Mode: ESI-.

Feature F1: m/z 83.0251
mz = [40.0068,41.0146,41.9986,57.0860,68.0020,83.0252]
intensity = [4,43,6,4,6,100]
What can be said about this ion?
C3H3N2O-; most likely C3H4N2O as [M-H]-. No structure assigned. Confidence 0.97. Observed at 2.2 min. CE 77.
Candidates for C3H4N2O [M-H]-, with the chance of each: N-cyanoacetamide, CC(=O)NC#N (43%); something else (57%)
Peak assignments: 83.0252: precursor; 68.0020: C2N2O-•; 41.9986: CNO- (C2H3N lost)

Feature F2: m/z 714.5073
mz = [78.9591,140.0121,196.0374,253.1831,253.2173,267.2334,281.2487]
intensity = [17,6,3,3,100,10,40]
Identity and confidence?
Level 3: PE 16:1_18:1 | C39H74NO8P | [M-H]-. Observed at 2.2 min. CE 77.
Peak assignments: 281.2487: C18H33O2-; 267.2334: C17H31O2-; 253.2173: C16H29O2-; 140.0121: C2H7NO4P-; 78.9591: O3P-

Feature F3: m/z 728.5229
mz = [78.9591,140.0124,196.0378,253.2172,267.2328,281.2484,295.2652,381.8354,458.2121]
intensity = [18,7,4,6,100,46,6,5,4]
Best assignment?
Level 3: PE 17:1_18:1 | C40H76NO8P | [M-H]-. Double-bond positions are not determined. Observed at 2.2 min. CE 77.
Peak assignments: 295.2652: C19H35O2-; 281.2484: C18H33O2-; 267.2328: C17H31O2-; 253.2172: C16H29O2-; 140.0124: C2H7NO4P-; 78.9591: O3P-

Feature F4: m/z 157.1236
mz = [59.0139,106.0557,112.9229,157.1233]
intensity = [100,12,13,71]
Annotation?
C9H17O2-; most likely C9H18O2 as [M-H]-. No structure assigned. Confidence 0.99. Observed at 2.2 min. CE 77.
Candidates for C9H18O2 [M-H]-, with the chance of each: Heptyl acetate, CCCCCCCOC(C)=O (13%); 3,5,5-trimethyl-hexanoic acid, CC(CC(=O)O)CC(C)(C)C (7%); something else (80%)
Peak assignments: 157.1233: precursor; 59.0139: C2H3O2- (C7H14 lost)

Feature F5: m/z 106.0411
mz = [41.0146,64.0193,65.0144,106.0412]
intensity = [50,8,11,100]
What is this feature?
C5H4N3-; most likely C5H5N3 as [M-H]-. No structure assigned. Confidence 0.90. Observed at 2.2 min. CE 77.
Candidates for C5H5N3 [M-H]-, with the chance of each: 5-ethynyl-1H-imidazol-2-amine, C#Cc1cnc(N)[nH]1 (11%); CC(CC#N)=NC#N (in silico) (4%); something else (85%)
Peak assignments: 106.0412: precursor; 65.0144: C3HN2- (C2H3N lost); 64.0193: C4H2N- (CH2N2 lost)

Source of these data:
Species: Escherichia coli
Instrument: Thermo Orbitrap Exploris 240
Sample: material: bacterial cell pellet; time: 2 h; treatment: untreated growth control; strain: clinical isolate; sample source: E coli bacteria medium supernatant
Project: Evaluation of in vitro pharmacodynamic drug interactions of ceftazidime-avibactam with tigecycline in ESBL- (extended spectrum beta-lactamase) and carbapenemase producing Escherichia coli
